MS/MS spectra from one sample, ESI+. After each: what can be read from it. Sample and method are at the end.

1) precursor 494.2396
pk 93.0346 5 C6H5O+
pk 106.0426 8
pk 121.0658 19 C8H9O+
pk 125.0611 8 C7H9O2+
pk 149.0609 66 C9H9O2+
pk 150.0645 7
pk 153.0922 22 C9H13O2+
pk 177.0563 53 C10H9O3+
pk 178.0616 10
pk 181.0875 49 C10H13O3+
pk 182.0912 5
pk 191.0715 7 C11H11O3+
pk 192.0799 10
pk 193.0859 3
pk 194.0947 4
pk 209.0825 100 C11H13O4+
pk 210.0856 12
pk 223.0963 4
Interpretation: C25H36NO9+; most likely C25H32O9 as [M+NH4]+. No structure assigned. Eluted at 4.1 min.
Structure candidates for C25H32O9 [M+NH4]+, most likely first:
- COc1cc(C(OC(C)=O)C(C)Oc2c(OC)cc(C=CCO)cc2OC)cc(OC)c1OC 0.12
- none of these 0.88

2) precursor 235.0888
pk 81.0707 7
pk 91.0573 7
pk 93.0707 4
pk 95.0873 17
pk 105.0696 7
pk 107.0858 4
pk 109.1027 3
pk 117.0695 3
pk 119.0878 10
pk 121.1013 4
pk 135.0812 4
pk 135.1206 3
pk 145.1026 3
pk 161.1327 8
pk 206.0859 100 C14H10N2+•
pk 207.0936 70 C14H11N2+ (CO lost)
pk 208.0955 11
pk 235.0886 82 C15H11N2O+ (precursor)
Interpretation: C15H11N2O+; most likely C15H10N2O as [M+H]+. No structure assigned. Eluted at 4.2 min.
Structure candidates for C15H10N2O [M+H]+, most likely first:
- 1-(furan-2-yl)-9H-pyrido[3,4-b]indole, c1coc(-c2nccc3c2[nH]c2ccccc23)c1 0.06
- 1-(furan-3-yl)-9H-pyrido[3,4-b]indole, c1ccc2c(c1)[nH]c1c(-c3ccoc3)nccc12 0.06
- 2,10-dihydropyrrolo[2,3-a]carbazole-3-carbaldehyde, O=CC1=c2ccc3c([nH]c4ccccc43)c2=NC1 0.06
- 3,6-dihydropyrrolo[2,3-c]carbazole-1-carbaldehyde, O=Cc1c[nH]c2ccc3[nH]c4ccccc4c3c12 0.05
- C1=COn2ccc3c4ccccc4nc-3c2C=C1 0.03
- none of these 0.74

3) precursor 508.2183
pk 163.0416 10 C9H7O3+
pk 167.0704 5
pk 177.0555 4 C10H9O3+
pk 179.0719 5 C10H11O3+
pk 181.0879 15 C10H13O3+
pk 191.0719 7 C11H11O3+
pk 192.0796 9
pk 193.0877 6 C11H13O3+
pk 194.0959 9
pk 195.0677 12 C10H11O4+
pk 196.1097 7
pk 206.0955 11 C12H14O3+•
pk 223.0620 100 C11H11O5+
pk 224.0664 12
pk 224.1057 20 C12H16O4+•
pk 225.1085 5
pk 321.1326 4
pk 331.0856 4 C17H15O7+
Interpretation: C25H34NO10+; most likely C25H30O10 as [M+NH4]+. No structure assigned. Eluted at 4.2 min.

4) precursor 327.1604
pk 103.0550 12 C8H7+
pk 122.0379 7
pk 131.0498 16 C9H7O+
pk 133.0671 12 C9H9O+
pk 136.0609 13
pk 137.0609 100 C8H9O2+
pk 145.0657 7 C10H9O+
pk 151.0407 10 C8H7O3+
pk 151.0771 10 C9H11O2+
pk 163.0779 22 C10H11O2+
pk 167.0372 16
pk 188.0363 11
pk 208.0857 6
pk 241.0888 6 C15H13O3+ (C5H10O lost)
pk 286.0713 25
pk 287.0760 7
pk 300.0859 6
pk 325.1991 9
Interpretation: Ion formula C20H23O4+; adduct and structure open. Eluted at 4.2 min.
Structure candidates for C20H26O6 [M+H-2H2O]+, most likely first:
- Secoisolariciresinol, COc1cc(CC(CO)C(CO)Cc2ccc(O)c(OC)c2)ccc1O 0.28
- none of these 0.72

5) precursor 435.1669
pk 107.0498 13 C7H7O+
pk 167.0723 53 C9H11O3+
pk 179.0715 7 C10H11O3+
pk 181.0512 100 C9H9O4+
pk 182.0540 14
pk 183.0661 8 C9H11O4+
pk 201.0556 13 C12H9O3+
pk 233.0828 18 C13H13O4+
pk 299.0570 20
pk 300.0587 11
pk 325.0756 11
pk 329.0670 30
pk 349.0702 10
pk 353.0644 11
pk 378.0985 59 C18H18O9+•
pk 379.0840 15
pk 397.0919 8
pk 420.1460 29 C21H24O9+•
Interpretation: C22H27O9+; most likely C22H26O9 as [M+H]+. No structure assigned. Eluted at 4.2 min.
Structure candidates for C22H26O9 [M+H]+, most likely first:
- Ciwujiatone, COc1cc(C(=O)C2COC(c3cc(OC)c(O)c(OC)c3)C2CO)cc(OC)c1O 0.36
- none of these 0.64

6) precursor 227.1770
pk 69.0710 7 C5H9+
pk 72.0453 13 C3H6NO+
pk 84.0819 5 C5H10N+
pk 86.0978 100 C5H12N+
pk 87.1013 5
pk 97.0656 5 C6H9O+
pk 98.0974 10 C6H12N+
pk 112.1136 5 C7H14N+
pk 113.0360 14 C4H5N2O2+
pk 114.0926 51 C6H12NO+
pk 123.0821 5 C8H11O+
pk 126.0926 4 C7H12NO+
pk 154.1605 93 C10H20N+ (C2H3NO2 lost)
pk 155.1630 8
pk 182.1555 18 C11H20NO+ (CH3NO lost)
pk 183.1586 3
pk 199.1810 6 C11H23N2O+ (CO lost)
pk 227.1760 9 C12H23N2O2+ (precursor)
Interpretation: Ion formula C12H23N2O2+; adduct and structure open. Likely class: Carboxylic acids and derivatives. Eluted at 4.3 min.

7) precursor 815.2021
pk 177.0558 27 C10H9O3+
pk 178.0597 3
pk 245.0812 4
pk 291.0871 4 C15H15O6+
pk 331.0826 100 C17H15O7+
pk 332.0862 19
pk 507.1142 17
pk 508.1182 4
Interpretation: COc1cc(-c2cc(=O)c3c(O)cc(OC4OC(C(=O)O)C(O)C(O)C4OC4OC(COC(=O)C=Cc5ccc(O)cc5)C(O)C(O)C4O)cc3o2)cc(OC)c1O or a close isomer (C38H38O20, [M+H]+). Likely class: Flavonoids. Eluted at 4.4 min.

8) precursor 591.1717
pk 137.0614 11
pk 261.1623 16
pk 313.0711 30
pk 329.0696 24 C17H13O7+
pk 333.0641 11
pk 341.0682 15 C18H13O7+
pk 343.0826 64 C18H15O7+
pk 344.0879 16
pk 353.1046 15 C20H17O6+
pk 355.0854 7 C19H15O7+
pk 365.0689 9 C20H13O7+
pk 381.0977 19 C21H17O7+
pk 383.0774 100 C20H15O8+
pk 384.0819 30
pk 401.0920 13 C20H17O9+
pk 427.1033 91 C22H19O9+
pk 428.1071 21
pk 445.1154 38 C22H21O10+
Interpretation: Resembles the [M+H]+ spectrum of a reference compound (CC1OC(c2c(O)cc3oc(-c4ccc(O)cc4)cc(=O)c3c2O)C(OC2OC(C)C(O)C(O)C2O)C(O)C1=O, m/z 561.1603); the precursor differs by +CH2O. 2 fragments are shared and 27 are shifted. So [M+H]+ of C28H30O14. The scaffold is a hypothesis. Eluted at 4.4 min.

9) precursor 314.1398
pk 103.0568 15
pk 107.0505 36 C7H7O+
pk 117.0337 16 C8H5O+
pk 121.0656 34 C8H9O+
pk 144.0847 8
pk 145.0296 65 C9H5O2+
pk 156.0782 21
pk 157.0815 13
pk 177.0565 100 C10H9O3+
pk 178.0598 11
pk 254.0566 31
pk 256.1069 8
pk 257.0713 8
pk 272.0903 13
pk 282.0527 29
pk 283.0563 9
pk 296.1184 21
pk 300.0646 17
Interpretation: Ion formula C18H20NO4+; adduct and structure open. Likely class: Cinnamic acids and derivatives. Eluted at 4.5 min.

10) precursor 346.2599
pk 91.0560 8 C7H7+
pk 95.0874 26 C7H11+
pk 109.1014 17 C8H13+
pk 123.0820 15 C8H11O+
pk 123.1171 9 C9H15+
pk 130.1243 100 C7H16NO+
pk 139.1139 9 C9H15O+
pk 154.1253 12 C9H16NO+
pk 166.1232 10 C10H16NO+
pk 184.1342 36 C10H18NO2+
pk 190.0899 9
pk 223.0757 10
pk 264.2325 9
pk 266.0895 11
pk 293.2149 14 C18H29O3+ (2 H2O + NH3 lost)
pk 302.1050 19
pk 310.2415 9 C18H32NO3+ (2 H2O lost)
pk 328.2504 12 C18H34NO4+ (H2O lost)
Interpretation: Tentative composition C18H36NO5+. Eluted at 4.5 min.

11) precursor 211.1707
pk 67.0552 25 C5H7+
pk 81.0712 53 C6H9+
pk 91.0560 77 C7H7+
pk 93.0717 22 C7H9+
pk 95.0872 43 C7H11+
pk 105.0712 45 C8H9+
pk 107.0866 53 C8H11+
pk 109.1025 100 C8H13+
pk 119.0871 34
pk 121.1027 25 C9H13+ (C4H10O2 lost)
pk 122.0733 22 C8H10O+•
pk 123.0817 57 C8H11O+ (C5H12O lost)
pk 133.1033 48 C10H13+ (C3H10O2 lost)
pk 135.0818 24
pk 135.1183 48 C10H15+ (C3H8O2 lost)
pk 137.0967 28 C9H13O+ (C4H10O lost)
pk 151.1125 59 C10H15O+ (C3H8O lost)
pk 177.0280 21
Interpretation: Ion formula C13H23O2+; adduct and structure open. Eluted at 4.5 min.

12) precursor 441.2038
pk 117.0350 3 C8H5O+
pk 145.0298 35 C9H5O2+
pk 146.0319 3
pk 149.0614 4 C9H9O2+
pk 177.0563 100 C10H9O3+
pk 178.0598 15
pk 248.1291 3 C14H18NO3+
pk 265.1561 8 C14H21N2O3+
Interpretation: C24H28N2O6, [M+H]+: Diferuloyl putrescine or an isomer (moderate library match). N(CCCCNC(=O)C=Cc1ccc(O)c(OC)c1)C(=O)C=Cc1ccc(O)c(OC)c1. (Benzenoids > Phenols). Eluted at 4.6 min.

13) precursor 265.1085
pk 109.0648 11 C7H9O+
pk 115.0559 22 C9H7+
pk 116.0592 8
pk 117.0710 33 C9H9+
pk 118.0751 9
pk 123.0814 14 C8H11O+
pk 145.0658 100 C10H9O+
pk 146.0709 9
pk 155.0613 25
pk 156.0588 25 C11H8O+•
pk 157.0648 12
pk 160.0529 11 C10H8O2+•
pk 173.0607 59 C11H9O2+ (C3H8O3 lost)
pk 190.0647 79 C11H10O3+•
pk 191.0701 12
pk 205.0869 11 C12H13O3+ (C2H4O2 lost)
pk 217.0890 45 C13H13O3+ (CH4O2 lost)
pk 218.0920 8
Interpretation: Ion formula C14H17O5+; adduct and structure open. Eluted at 4.6 min.
Structure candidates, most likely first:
- COC(=O)C=CC=Cc1cc(OC)c(O)c(OC)c1 as [M+H]+ 0.06
- COc1cc(C2OCC3C(O)OCC23)cc(OC)c1O as [M+H-H2O]+ 0.05
- none of these 0.89

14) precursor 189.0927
pk 91.0568 17
pk 103.0572 8
pk 105.0697 7
pk 115.0557 8 C9H7+ (C3H6O2 lost)
pk 127.0556 8 C10H7+ (C2H6O2 lost)
pk 128.0638 100 C10H8+•
pk 129.0702 63 C10H9+ (C2H4O2 lost)
pk 131.0509 31 C9H7O+ (C3H6O lost)
pk 144.0565 8
pk 145.0667 12 C10H9O+ (C2H4O lost)
pk 146.0384 14 C9H6O2+•
pk 155.0597 22
pk 157.0659 10 C11H9O+ (CH4O lost)
pk 158.0749 10
pk 159.0464 16 C10H7O2+ (C2H6 lost)
pk 174.0681 48 C11H10O2+•
pk 175.0730 10
pk 189.0925 12 C12H13O2+ (precursor)
Interpretation: Ion formula C12H13O2+; adduct and structure open. Eluted at 4.7 min.

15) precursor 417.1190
pk 284.0696 23 C16H12O5+•
pk 287.0554 10
pk 299.0568 100 C16H11O6+
pk 300.0588 16
pk 313.0720 65 C17H13O6+
pk 314.0758 12
pk 325.0712 22
pk 327.0870 19 C18H15O6+ (C3H6O3 lost)
pk 329.0667 9 C17H13O7+ (C4H8O2 lost)
pk 331.0811 13
pk 337.0719 56 C19H13O6+ (C2H8O3 lost)
pk 338.0746 12
pk 339.0866 16
pk 353.0664 18 C19H13O7+ (C2H8O2 lost)
pk 353.1034 10 C20H17O6+ (CH2O2 + H2O lost)
pk 355.0818 23
pk 381.0964 19
pk 399.1088 11 C21H19O8+ (H2O lost)
Interpretation: C21H21O9+; most likely C21H20O9 as [M+H]+. No structure assigned. Likely class: Flavonoids. Eluted at 4.7 min.
Structure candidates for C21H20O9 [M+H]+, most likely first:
- CC1OC(c2c(O)cc(O)c3c(=O)cc(-c4ccc(O)c(O)c4)oc23)CC(O)C1O 0.13
- CC1OC(c2c(O)cc3oc(-c4ccc(O)c(O)c4)cc(=O)c3c2O)CC(O)C1O 0.04
- none of these 0.83

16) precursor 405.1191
pk 270.0544 6
pk 315.0513 23 C16H11O7+ (C4H10O2 lost)
pk 316.0580 12
pk 331.0826 100 C17H15O7+ (C3H6O2 lost)
pk 332.0866 18
pk 333.0872 3
pk 405.1194 16 C20H21O9+ (precursor)
Interpretation: C20H21O9+; most likely C20H20O9 as [M+H]+. No structure assigned. Likely class: Flavonoids. Eluted at 4.7 min.

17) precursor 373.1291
pk 115.0570 9
pk 133.0652 6 C9H9O+
pk 137.0607 100 C8H9O2+
pk 138.0620 6
pk 143.0498 13 C10H7O+
pk 144.0604 6
pk 145.0633 6
pk 151.0402 22 C8H7O3+
pk 159.0463 12 C10H7O2+
pk 160.0527 38 C10H8O2+•
pk 161.0593 7
pk 175.0766 79 C11H11O2+
pk 187.0445 6
pk 187.0789 12
pk 201.0571 21 C12H9O3+
pk 219.0671 11 C12H11O4+
pk 237.0954 6
pk 265.0883 5 C17H13O3+
Interpretation: C20H21O7+; most likely C20H20O7 as [M+H]+. No structure assigned. Likely class: Lignan lactones. Eluted at 4.7 min.
Structure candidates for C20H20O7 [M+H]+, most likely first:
- COc1cc(C2OC(=O)C3C(c4ccc(O)c(OC)c4)OCC23)ccc1O 0.33
- COc1cc(C2OC(c3ccc(O)c(OC)c3)C3C(=O)OCC23)ccc1O 0.16
- COc1cc(C2c3cc(O)c(OC)cc3C(O)C3COC(=O)C23)ccc1O 0.05
- none of these 0.46

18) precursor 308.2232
pk 122.0604 3
pk 136.0767 7 C8H10NO+
pk 179.1315 14 C11H17NO+•
pk 192.1394 4
pk 262.2194 19 C17H28NO+ (CH2O2 lost)
pk 263.2220 4
pk 290.2125 99 C18H28NO2+ (H2O lost)
pk 291.2177 21
pk 308.2238 100 C18H30NO3+ (precursor)
Interpretation: C18H30NO3+; most likely C18H29NO3 as [M+H]+. No structure assigned. Likely class: Pyridines and derivatives. Eluted at 4.7 min.

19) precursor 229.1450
pk 79.0554 16 C6H7+
pk 81.0710 44 C6H9+
pk 91.0552 41 C7H7+
pk 93.0709 18 C7H9+
pk 95.0872 16 C7H11+
pk 97.0659 14 C6H9O+
pk 105.0709 48 C8H9+
pk 109.0661 18 C7H9O+
pk 119.0865 55 C9H11+
pk 121.1019 21 C9H13+
pk 123.1180 22 C9H15+
pk 129.0705 33 C10H9+
pk 131.0871 17 C10H11+ (C2H10O4 lost)
pk 133.1022 24 C10H13+ (C2H8O4 lost)
pk 147.1185 100 C11H15+ (CH6O4 lost)
pk 157.1029 54 C12H13+ (H8O4 lost)
pk 165.1291 18 C11H17O+ (CH2O2 + H2O lost)
pk 175.1133 49 C12H15O+ (3 H2O lost)
Interpretation: Ion formula C12H21O4+; adduct and structure open. Eluted at 4.8 min.

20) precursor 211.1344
pk 79.0551 48 C6H7+
pk 81.0710 70 C6H9+
pk 91.0554 100 C7H7+
pk 93.0713 28 C7H9+
pk 95.0864 34 C7H11+
pk 97.0657 19 C6H9O+
pk 105.0708 89 C8H9+
pk 109.0662 19 C7H9O+
pk 119.0880 59
pk 121.1019 28 C9H13+ (C3H6O3 lost)
pk 123.1191 22 C9H15+ (C3H4O3 lost)
pk 128.0637 16 C10H8+•
pk 129.0708 44 C10H9+ (C2H10O3 lost)
pk 131.0878 32 C10H11+ (C2H8O3 lost)
pk 133.1022 40 C10H13+ (C2H6O3 lost)
pk 142.0796 20 C11H10+•
pk 147.1177 33 C11H15+ (CH2O2 + H2O lost)
pk 157.1010 32
Interpretation: C12H19O3+; most likely C12H18O3 as [M+H]+. No structure assigned. Eluted at 4.8 min.
Structure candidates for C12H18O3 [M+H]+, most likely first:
- Jasmonic acid, CCC=CCC1C(=O)CCC1CC(=O)O 0.16
- none of these 0.84

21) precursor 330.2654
pk 81.0705 8 C6H9+
pk 95.0869 10 C7H11+
pk 97.0658 13 C6H9O+
pk 107.0864 11 C8H11+
pk 109.1025 12 C8H13+
pk 114.1290 91 C7H16N+
pk 119.0861 11 C9H11+
pk 121.1028 11 C9H13+
pk 123.0836 8
pk 133.1037 10
pk 137.0609 20 C8H9O2+
pk 147.1192 11 C11H15+
pk 149.1359 8
pk 161.1353 9
pk 168.1406 100 C10H18NO+
pk 169.1420 17
pk 186.1495 58 C10H20NO2+
pk 315.0504 8
Interpretation: Tentative composition C18H36NO4+. Eluted at 4.8 min.

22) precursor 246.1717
pk 81.0715 34 C6H9+
pk 91.0565 13
pk 93.0718 12 C7H9+
pk 95.0868 13 C7H11+
pk 105.0711 32 C8H9+
pk 109.0658 18 C7H9O+
pk 119.0872 29 C9H11+
pk 121.1029 34 C9H13+
pk 123.0827 13 C8H11O+
pk 123.1177 23 C9H15+
pk 133.1015 21 C10H13+
pk 147.1182 100 C11H15+ (CH9NO4 lost)
pk 149.0989 14
pk 157.1036 39 C12H13+ (H11NO4 lost)
pk 165.1306 32
pk 175.1131 36 C12H15O+ (H9NO3 lost)
pk 211.1358 12 C12H19O3+ (H2O + NH3 lost)
pk 229.1452 15 C12H21O4+ (NH3 lost)
Interpretation: Ion formula C12H24NO4+; adduct and structure open. Eluted at 4.8 min.

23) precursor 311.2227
pk 81.0719 35
pk 91.0543 39 C7H7+
pk 93.0708 52 C7H9+
pk 95.0865 68 C7H11+
pk 105.0702 51 C8H9+
pk 107.0864 52 C8H11+
pk 109.1030 55 C8H13+
pk 119.0867 67 C9H11+
pk 121.1021 47 C9H13+
pk 123.0813 38 C8H11O+
pk 131.0872 65 C10H11+
pk 133.1016 85 C10H13+
pk 135.1193 35
pk 145.1017 46 C11H13+
pk 147.1185 62 C11H15+
pk 149.0978 54 C10H13O+
pk 159.1176 51 C12H15+
pk 275.2017 100 C18H27O2+ (2 H2O lost)
Interpretation: Ion formula C18H31O4+; adduct and structure open. Likely class: Fatty Acyls. Eluted at 4.9 min.

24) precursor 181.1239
pk 77.0389 16 C6H5+
pk 79.0555 41 C6H7+
pk 81.0713 23 C6H9+
pk 91.0559 66 C7H7+ (C4H10O2 lost)
pk 93.0710 66 C7H9+ (C4H8O2 lost)
pk 95.0865 37 C7H11+ (C4H6O2 lost)
pk 105.0712 71 C8H9+ (C3H8O2 lost)
pk 107.0864 96 C8H11+ (C3H6O2 lost)
pk 117.0731 14
pk 119.0872 29 C9H11+ (C2H6O2 lost)
pk 121.0648 23 C8H9O+ (C3H8O lost)
pk 121.1023 60 C9H13+ (C2H4O2 lost)
pk 123.0824 39 C8H11O+ (C3H6O lost)
pk 135.1185 100 C10H15+ (CH2O2 lost)
pk 136.1241 18
pk 145.1022 26 C11H13+ (2 H2O lost)
pk 163.1124 55 C11H15O+ (H2O lost)
pk 181.1240 43 C11H17O2+ (precursor)
Interpretation: Level 3: C11H16O2 | [M+H]+ | Dihydroactinidiolide or isomer | C1=C2C(C)(C)CCCC2(C)OC1=O. (Organoheterocyclic compounds > Benzofurans). Eluted at 5.1 min.

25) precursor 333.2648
pk 79.0555 27 C6H7+
pk 81.0712 83 C6H9+
pk 93.0712 39 C7H9+
pk 95.0870 100 C7H11+
pk 107.0866 32 C8H11+
pk 109.1024 64 C8H13+
pk 121.1024 54 C9H13+
pk 123.1185 45 C9H15+
pk 133.1022 31
pk 135.1182 53 C10H15+
pk 137.1339 26 C10H17+
pk 139.1128 25 C9H15O+
pk 147.1184 23 C11H15+
pk 149.1334 29 C11H17+
pk 161.1332 22 C12H17+
pk 173.1344 24 C13H17+
pk 261.2237 22 C18H29O+ (H8O4 lost)
pk 279.2338 87 C18H31O2+ (3 H2O lost)
Interpretation: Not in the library, but it fragments like 8-hydroxy-8-(3-octyloxiran-2-yl)octanoic acid (CCCCCCCCC1OC1C(O)CCCCCCC(=O)O) offset by +18.0106 = +H2O. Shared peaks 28, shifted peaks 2. Ion formula C18H37O5+. The scaffold is a hypothesis. Eluted at 5.3 min.

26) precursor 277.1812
pk 79.0563 8
pk 81.0717 18 C6H9+
pk 91.0556 8 C7H7+
pk 97.0675 11
pk 105.0709 8 C8H9+
pk 107.0878 7
pk 109.0649 17 C7H9O+
pk 119.0874 6 C9H11+
pk 121.1032 11 C9H13+
pk 123.0810 6 C8H11O+
pk 131.0865 6 C10H11+
pk 133.0166 5
pk 135.0826 6 C9H11O+
pk 135.1176 6 C10H15+
pk 137.0604 100 C8H9O2+
pk 147.1196 9
pk 201.0475 15
pk 275.2796 15
Interpretation: Ion formula C17H25O3+; adduct and structure open. Eluted at 5.7 min.

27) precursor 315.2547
pk 67.0549 17 C5H7+
pk 79.0558 25 C6H7+
pk 81.0707 71 C6H9+
pk 93.0715 33 C7H9+
pk 95.0867 100 C7H11+
pk 105.0717 38 C8H9+
pk 107.0871 31 C8H11+
pk 109.1022 65 C8H13+
pk 111.0820 16 C7H11O+
pk 121.1026 37 C9H13+
pk 123.1184 25 C9H15+
pk 133.1028 24 C10H13+
pk 135.1187 21 C10H15+
pk 145.1032 23 C11H13+
pk 147.1189 19 C11H15+
pk 149.1342 23 C11H17+
pk 173.1342 15 C13H17+
pk 256.2644 57
Interpretation: C18H35O4+; most likely C18H34O4 as [M+H]+. No structure assigned. Eluted at 5.9 min.
Structure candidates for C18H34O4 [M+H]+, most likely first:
- 18-hydroxy-(9,10)-epoxy-octadecanoate, O=C(O)CCCCCCCC1OC1CCCCCCCCO 0.11
- none of these 0.89

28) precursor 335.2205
pk 85.0296 6 C4H5O2+
pk 95.0878 13
pk 97.0659 14 C6H9O+
pk 109.0678 7
pk 113.0606 8 C6H9O2+
pk 121.0699 7
pk 131.0863 9 C10H11+
pk 137.0972 6 C9H13O+
pk 161.0984 11 C11H13O+
pk 162.1335 6
pk 165.0917 7 C10H13O2+
pk 169.0883 11 C9H13O3+
pk 183.0343 8
pk 213.0425 7
pk 221.1165 9 C11H18NaO3+
pk 277.1403 10
pk 333.2079 10
pk 335.2197 100 C18H32NaO4+ (precursor)
Interpretation: Ion formula C18H32NaO4+; adduct and structure open. This ion alone may not settle the call. Eluted at 5.9 min.

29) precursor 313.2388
pk 79.0553 48 C6H7+
pk 81.0712 50 C6H9+
pk 91.0557 45 C7H7+
pk 93.0715 64 C7H9+
pk 95.0868 100 C7H11+
pk 105.0711 48 C8H9+
pk 107.0867 53 C8H11+
pk 109.1012 44 C8H13+
pk 119.0869 58 C9H11+
pk 121.1028 71 C9H13+
pk 131.0879 56 C10H11+
pk 133.1022 44 C10H13+
pk 135.1175 60 C10H15+
pk 145.1031 42
pk 147.1193 39 C11H15+
pk 149.1336 35 C11H17+
pk 161.1330 30 C12H17+
pk 173.1339 40
Interpretation: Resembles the [M+H]+ spectrum of 11-deoxy Prostaglandin F1-beta (CCCCCC(O)C=CC1CCC(O)C1CCCCCCC(=O)O, m/z 341.2686); the precursor differs by -C2H4. (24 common, 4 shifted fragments) Ion C18H33O4+, neutral C18H32O4. Treat the relationship as a lead only. Eluted at 6.0 min.

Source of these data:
Sample origin: Zea mays
Mass spectrometer: maXis
Preparation in this study: Foodomics extraction protocol for silage samples; LC-MS on a maXis QTOF instrument.
Treatment: after ensiling
Material: corn silage
Dataset: Corn silage samples 2017-2018
Tags: silage, fermented
MassIVE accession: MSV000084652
